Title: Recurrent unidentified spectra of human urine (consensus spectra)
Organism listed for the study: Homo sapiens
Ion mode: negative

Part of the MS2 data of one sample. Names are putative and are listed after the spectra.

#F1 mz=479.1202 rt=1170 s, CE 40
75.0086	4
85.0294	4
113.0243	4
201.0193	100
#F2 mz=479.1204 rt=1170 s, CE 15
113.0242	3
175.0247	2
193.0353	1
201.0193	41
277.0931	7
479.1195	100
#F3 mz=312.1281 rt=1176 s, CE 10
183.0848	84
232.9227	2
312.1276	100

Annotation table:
F1 (479.1202): Composition C22H23O12-; not identified further. Class: Coumarins and derivatives.
Annotated peaks: 113.0243 C5H5O3-
F2 (479.1204): Composition C22H23O12-; not identified further.
Annotated peaks: 113.0242 C5H5O3-; 175.0247 C6H7O6-; 277.0931 C11H17O8-; 479.1195 precursor
F3 (312.1281): Likely formula C15H23NO4S ([M-H]-, ion C15H22NO4S-). Class: Carboxylic acids and derivatives.
Annotated peaks: 183.0848 C10H15OS-; 312.1276 precursor
